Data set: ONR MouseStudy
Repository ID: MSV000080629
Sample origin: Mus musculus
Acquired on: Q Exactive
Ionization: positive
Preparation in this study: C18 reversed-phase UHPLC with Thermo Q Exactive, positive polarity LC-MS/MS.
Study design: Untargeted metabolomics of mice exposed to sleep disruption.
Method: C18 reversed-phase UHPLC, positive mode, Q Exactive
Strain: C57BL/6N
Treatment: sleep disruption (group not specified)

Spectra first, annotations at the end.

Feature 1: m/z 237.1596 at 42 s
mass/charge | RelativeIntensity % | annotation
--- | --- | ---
70.0292 | 36 | C3H4NO+
72.0811 | 78 | C4H10N+
86.0966 | 47 | C5H12N+
107.0491 | 36 | C7H7O+
120.0808 | 58 | C8H10N+
192.0654 | 48 | 
192.1024 | 54 | C11H14NO2+ (loss of C2H7N)
213.9227 | 42 | 
220.1334 | 55 | C13H18NO2+ (loss of NH3)
237.1592 | 100 | precursor
Feature 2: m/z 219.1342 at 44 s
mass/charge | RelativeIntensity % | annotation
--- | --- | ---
60.0449 | 100 | C2H6NO+
72.0810 | 49 | C4H10N+
84.0810 | 33 | C5H10N+
86.0965 | 61 | C5H12N+
90.0551 | 41 | C3H8NO2+
111.0439 | 37 | C6H7O2+
119.0603 | 33 | C7H7N2+
132.1021 | 93 | C6H14NO2+ (loss of C3H5NO2)
173.1286 | 57 | C8H17N2O2+ (loss of CH2O2)
194.9429 | 53 | 
Feature 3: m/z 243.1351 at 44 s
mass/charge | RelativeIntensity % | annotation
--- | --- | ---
70.0655 | 92 | C4H8N+
84.0447 | 41 | C4H6NO+
84.0809 | 51 | C5H10N+
86.0966 | 97 | C5H12N+
98.0965 | 95 | C6H12N+
116.0706 | 61 | C5H10NO2+
132.1021 | 38 | C6H14NO2+
197.1286 | 59 | C10H17N2O2+ (loss of CH2O2)
225.1600 | 56 | 
243.1354 | 100 | precursor
Feature 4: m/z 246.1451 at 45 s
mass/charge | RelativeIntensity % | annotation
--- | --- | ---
70.0291 | 11 | C3H4NO+
70.0655 | 12 | C4H8N+
86.0965 | 100 | C5H12N+
87.0554 | 17 | C3H7N2O+
104.0528 | 16 | 
115.0504 | 13 | C4H7N2O2+
116.0707 | 25 | C5H10NO2+
132.1019 | 61 | C6H14NO2+
189.1232 | 9 | C8H17N2O3+ (loss of C2H3NO)
201.1232 | 26 | C9H17N2O3+ (loss of CH3NO)
Feature 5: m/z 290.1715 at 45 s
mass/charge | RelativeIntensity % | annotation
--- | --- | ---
72.0811 | 66 | C4H10N+
74.0602 | 32 | C3H8NO+
84.0808 | 46 | C5H10N+
86.0602 | 61 | C4H8NO+
86.0965 | 97 | C5H12N+
113.0710 | 45 | C5H9N2O+
118.0862 | 59 | C5H12NO2+
131.0814 | 100 | C5H11N2O2+
132.1018 | 54 | C6H14NO2+
159.0763 | 76 | C6H11N2O3+
Feature 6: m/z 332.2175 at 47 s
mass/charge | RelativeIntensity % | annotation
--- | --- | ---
72.0811 | 36 | C4H10N+
84.0809 | 7 | C5H10N+
86.0965 | 100 | C5H12N+
87.0999 | 5 | 
114.0661 | 5 | C4H8N3O+
123.0440 | 15 | C7H7O2+
185.1648 | 63 | C10H21N2O+
186.1677 | 8 | 
201.1232 | 5 | C9H17N2O3+
213.1594 | 21 | C11H21N2O2+
Feature 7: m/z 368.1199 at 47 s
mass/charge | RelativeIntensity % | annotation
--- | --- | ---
70.0654 | 7 | C4H8N+
84.0808 | 8 | C5H10N+
110.0713 | 7 | C5H8N3+
117.0548 | 7 | C5H9O3+
136.0617 | 13 | C5H6N5+
162.0773 | 9 | C7H8N5+
206.0668 | 8 | C8H8N5O2+
234.0620 | 10 | 
252.0726 | 100 | C9H10N5O4+
253.0751 | 13 | 
Feature 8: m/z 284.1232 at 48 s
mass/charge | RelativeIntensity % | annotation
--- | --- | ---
70.0654 | 40 | C4H8N+
72.0811 | 18 | C4H10N+
84.0807 | 38 | C5H10N+
183.1123 | 18 | C9H15N2O2+
188.0710 | 28 | C11H10NO2+ (loss of CH8N2O3)
203.0820 | 35 | C11H11N2O2+ (loss of CH7NO3)
208.0603 | 23 | C10H10NO4+ (loss of C2H8N2O)
249.0870 | 100 | C12H13N2O4+ (loss of H2O + NH3)
260.0439 | 20 | 
284.1195 | 19 | 
Feature 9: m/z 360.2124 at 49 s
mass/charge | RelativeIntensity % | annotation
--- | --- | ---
70.0655 | 27 | C4H8N+
72.0811 | 63 | C4H10N+
84.0809 | 32 | C5H10N+
86.0965 | 100 | C5H12N+
116.0704 | 16 | C5H10NO2+
129.1021 | 14 | C6H13N2O+
148.0603 | 24 | C5H10NO4+
185.1648 | 61 | C10H21N2O+
213.1595 | 26 | C11H21N2O2+
325.0705 | 17 | 
Feature 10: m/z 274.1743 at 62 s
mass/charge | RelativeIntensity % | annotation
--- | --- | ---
72.0810 | 73 | C4H10N+
84.0809 | 53 | C5H10N+
86.0965 | 93 | C5H12N+
115.0866 | 100 | C5H11N2O+
116.0708 | 60 | C5H10NO2+
129.1028 | 43 | C6H13N2O+
132.1021 | 51 | C6H14NO2+
143.0816 | 63 | C6H11N2O2+
215.0526 | 40 | 
232.9286 | 57 | 
Feature 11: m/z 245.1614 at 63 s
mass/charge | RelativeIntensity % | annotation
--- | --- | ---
84.0809 | 6 | C5H10N+
86.0966 | 14 | C5H12N+
114.0663 | 100 | C4H8N3O+
115.0697 | 6 | 
182.0634 | 9 | 
197.0921 | 12 | 
199.1077 | 5 | C9H15N2O3+ (loss of CH6N2)
210.0585 | 5 | 
228.0692 | 21 | 
245.1609 | 20 | precursor
Feature 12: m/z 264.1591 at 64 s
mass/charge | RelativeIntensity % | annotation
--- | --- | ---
70.0655 | 17 | C4H8N+
84.0810 | 14 | C5H10N+
86.0966 | 100 | C5H12N+
101.0599 | 13 | C5H9O2+
122.0713 | 67 | 
144.0479 | 20 | 
146.0602 | 12 | C9H8NO+
164.1069 | 63 | C10H14NO+
188.0703 | 27 | 
264.1597 | 87 | precursor
Feature 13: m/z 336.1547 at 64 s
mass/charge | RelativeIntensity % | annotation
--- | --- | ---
60.0561 | 29 | 
70.0655 | 32 | C4H8N+
84.0810 | 14 | C5H10N+
116.0706 | 100 | C5H10NO2+
120.0809 | 13 | C8H10N+
127.0863 | 12 | C6H11N2O+
132.0657 | 21 | C5H10NO3+
136.0755 | 35 | C8H10NO+
193.0970 | 32 | C10H13N2O2+
276.1346 | 12 | C14H18N3O3+ (loss of C2H4O2)
Feature 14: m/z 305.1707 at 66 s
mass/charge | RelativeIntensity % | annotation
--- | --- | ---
72.0811 | 26 | C4H10N+
84.0808 | 38 | C5H10N+
86.0965 | 41 | C5H12N+
100.0756 | 100 | C5H10NO+
116.0705 | 28 | C5H10NO2+
145.0971 | 32 | C6H13N2O2+
146.0812 | 86 | C6H12NO3+
173.0925 | 27 | C7H13N2O3+
175.0342 | 44 | C5H7N2O5+
259.1658 | 38 | C12H23N2O4+ (loss of CH2O2)
Feature 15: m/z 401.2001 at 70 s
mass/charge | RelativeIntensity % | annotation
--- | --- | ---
70.0654 | 47 | C4H8N+
72.0810 | 89 | C4H10N+
84.0807 | 29 | C5H10N+
86.0966 | 30 | C5H12N+
116.0706 | 100 | C5H10NO2+
129.1019 | 9 | C6H13N2O+
140.0690 | 8 | 
169.0610 | 12 | C7H9N2O3+
187.0708 | 48 | C7H11N2O4+
240.1352 | 8 | C11H18N3O3+
Feature 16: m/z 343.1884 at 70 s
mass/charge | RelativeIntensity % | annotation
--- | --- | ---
70.0654 | 14 | C4H8N+
72.0810 | 10 | C4H10N+
84.0809 | 11 | C5H10N+
86.0963 | 11 | C5H12N+
130.0653 | 22 | C9H8N+
153.0658 | 11 | C7H9N2O2+
155.0809 | 16 | C7H11N2O2+
284.1383 | 43 | 
326.1608 | 11 | C17H20N5O2+ (loss of NH3)
343.1884 | 100 | precursor
Feature 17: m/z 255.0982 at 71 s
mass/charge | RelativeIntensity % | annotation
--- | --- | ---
70.0655 | 48 | C4H8N+
116.0705 | 42 | C5H10NO2+
120.0808 | 60 | C8H10N+
147.0915 | 42 | C9H11N2+
148.0758 | 35 | C9H10NO+
164.0707 | 100 | C9H10NO2+ (loss of C2H5NO3)
191.0813 | 100 | C10H11N2O2+ (loss of CH2O2 + H2O)
209.0919 | 21 | C10H13N2O3+ (loss of CH2O2)
232.9278 | 32 | 
255.0998 | 25 | precursor
Feature 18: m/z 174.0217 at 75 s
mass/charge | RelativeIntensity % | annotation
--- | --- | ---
75.0266 | 25 | C3H7S+ (loss of C3HNO3)
84.0445 | 8 | C4H6NO+ (loss of C2H2O2S)
86.0060 | 89 | C3H4NS+ (loss of C3H4O3)
122.0193 | 23 | 
128.0165 | 100 | C5H6NOS+ (loss of CH2O2)
129.0199 | 6 | 
132.0115 | 46 | C4H6NO2S+ (loss of C2H2O)
146.0599 | 7 | 
150.0144 | 42 | 
174.0221 | 62 | precursor
Feature 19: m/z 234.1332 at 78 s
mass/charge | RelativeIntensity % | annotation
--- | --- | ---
74.0603 | 40 | C3H8NO+
84.0810 | 28 | C5H10N+
84.9598 | 25 | 
86.0964 | 33 | C5H12N+
90.0550 | 100 | C3H8NO2+
147.0438 | 25 | 
198.1124 | 29 | C10H16NO3+ (loss of 2 H2O)
210.9509 | 17 | 
216.1231 | 24 | C10H18NO4+ (loss of H2O)
234.1309 | 42 | precursor
Feature 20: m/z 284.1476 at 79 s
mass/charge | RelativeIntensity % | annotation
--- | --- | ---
70.0654 | 16 | C4H8N+
84.0809 | 12 | C5H10N+
86.0964 | 14 | C5H12N+
110.0710 | 23 | 
181.0489 | 16 | C9H9O4+
223.0966 | 10 | C12H15O4+ (loss of C2H7NO)
225.0759 | 100 | C11H13O5+ (loss of C3H9N)
226.0793 | 13 | 
239.0237 | 11 | 
242.1497 | 12 | 

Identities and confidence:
1 (237.1596): Likely formula C13H20N2O2 ([M+H]+, ion C13H21N2O2+).
Structure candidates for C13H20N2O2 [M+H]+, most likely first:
  0.11 N-(4-aminobutyl)-3-(2-hydroxyphenyl)propanamide, NCCCCNC(=O)CCc1ccccc1O
  0.09 N-(4-aminobutyl)-3-(4-hydroxyphenyl)propanimidic acid, NCCCCNC(=O)CCc1ccc(O)cc1
  0.06 NCCCCNC(Cc1ccccc1)C(=O)O (in silico)
  0.74 other
2 (219.1342): Ion formula C9H19N2O4+; adduct and structure open. Possibly formed in the source.
3 (243.1351): Ion formula C11H19N2O4+; adduct and structure open. Estimated probability 0.99.
4 (246.1451): Level 3: related to the [M+H]+ ion of aspartylleucine, CC(C)CC(NC(=O)C(N)CC(=O)O)C(=O)O, with +HN -O (-0.9840 Da). That gives C10H19N3O4 ([M+H]+). Suggests O replaced by NH (such as acid to amide). The scaffold is a hypothesis.
5 (290.1715): Likely formula C12H23N3O5 ([M+H]+, ion C12H24N3O5+). Likely class: Carboxylic acids and derivatives. Estimated probability 0.94.
Structure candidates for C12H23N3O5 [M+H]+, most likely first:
  0.14 Gly-Thr-Leu, CC(C)CC(NC(=O)C(NC(=O)CN)C(C)O)C(=O)O
  0.03 Gly-Thr-Ile, CCC(C)C(NC(=O)C(NC(=O)CN)C(C)O)C(=O)O
  0.83 other
6 (332.2175): Likely formula C15H29N3O5 ([M+H]+, ion C15H30N3O5+). Estimated probability 0.98.
Structure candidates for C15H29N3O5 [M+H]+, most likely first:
  0.09 Leu-Val-Thr, CC(C)CC(N)C(=O)NC(C(=O)NC(C(=O)O)C(C)O)C(C)C
  0.03 Ile-Val-Thr, CCC(C)C(N)C(=O)NC(C(=O)NC(C(=O)O)C(C)O)C(C)C
  0.88 other
7 (368.1199): Likely formula C14H17N5O7 ([M+H]+, ion C14H18N5O7+). Estimated probability 0.98.
Structure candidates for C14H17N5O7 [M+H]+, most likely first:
  0.21 O=C(O)CC(Nc1ncnc2c1ncn2C1CC(O)C(CO)O1)C(=O)O (in silico)
  0.79 other
8 (284.1232): Ion formula C12H18N3O5+; adduct and structure open. Estimated probability 0.99.
9 (360.2124): Likely formula C16H29N3O6 ([M+H]+, ion C16H30N3O6+).
Structure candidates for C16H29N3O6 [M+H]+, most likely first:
  0.07 Leu-Val-Glu, CC(C)CC(N)C(=O)NC(C(=O)NC(CCC(=O)O)C(=O)O)C(C)C
  0.06 Val-Leu-Glu, CC(C)CC(NC(=O)C(N)C(C)C)C(=O)NC(CCC(=O)O)C(=O)O
  0.87 other
10 (274.1743): Likely formula C12H23N3O4 ([M+H]+, ion C12H24N3O4+). Estimated probability 0.95.
11 (245.1614): Likely formula C10H20N4O3 ([M+H]+, ion C10H21N4O3+). Estimated probability 0.99.
Structure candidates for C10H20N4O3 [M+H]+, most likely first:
  0.16 CCC(C)C(NC(=O)CN(C)C(=N)N)C(=O)O
  0.11 CC(C)CC(NC(=O)CN(C)C(=N)N)C(=O)O
  0.73 other
12 (264.1591): Ion formula C15H22NO3+; adduct and structure open. Estimated probability 0.93.
13 (336.1547): Likely formula C16H21N3O5 ([M+H]+, ion C16H22N3O5+).
Structure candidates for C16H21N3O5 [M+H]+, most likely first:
  0.48 Gly-Tyr-Pro, NCC(=O)NC(Cc1ccc(O)cc1)C(=O)N1CCCC1C(=O)O
  0.52 other
14 (305.1707): Likely formula C13H24N2O6 ([M+H]+, ion C13H25N2O6+).
Structure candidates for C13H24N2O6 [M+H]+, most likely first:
  0.05 CCC(C)C(NC(=O)C(NC(C)C(=O)O)C(C)O)C(=O)O (in silico)
  0.05 CCC(C)C(NC(=O)C(C)NC(C(=O)O)C(C)O)C(=O)O (in silico)
  0.90 other
15 (401.2001): Likely formula C17H28N4O7 ([M+H]+, ion C17H29N4O7+).
Structure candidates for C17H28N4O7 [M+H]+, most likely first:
  0.16 CC(C)C(NC(=O)CNC(=O)C(N)CCC(=O)O)C(=O)N1CCCC1C(=O)O (in silico)
  0.84 other
16 (343.1884): Likely formula C17H22N6O2 ([M+H]+, ion C17H23N6O2+). Estimated probability 0.91.
Structure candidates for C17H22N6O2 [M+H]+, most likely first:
  0.50 NC(N)=NCCCC1NC(=O)C(Cc2c[nH]c3ccccc23)NC1=O
  0.50 other
17 (255.0982): Ion formula C11H15N2O5+; adduct and structure open. Likely class: Carboxylic acids and derivatives.
18 (174.0217): Ion formula C6H8NO3S+; adduct and structure open.
Structure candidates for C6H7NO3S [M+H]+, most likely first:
  0.17 7-oxo-4-thia-1-azabicyclo[3.2.0]heptane-2-carboxylic acid, O=C(O)C1CSC2CC(=O)N21
  0.16 CC(=O)C1=NC(C(=O)O)CS1 (in silico)
  0.04 7-oxo-4-thia-1-azabicyclo[3.2.0]heptane-3-carboxylic acid, O=C(O)C1CN2C(=O)CC2S1
  0.63 other
19 (234.1332): Likely formula C10H19NO5 ([M+H]+, ion C10H20NO5+).
Structure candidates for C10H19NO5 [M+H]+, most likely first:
  0.36 CC(O)C(C)(C)C(O)C(=O)NCCC(=O)O
  0.64 other
20 (284.1476): Likely formula C14H22NO5 ([M]+, ion C14H22NO5+).
Structure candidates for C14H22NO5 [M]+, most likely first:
  0.21 COc1cc(C(=O)OCC[N+](C)(C)C)cc(OC)c1O (in silico)
  0.79 other
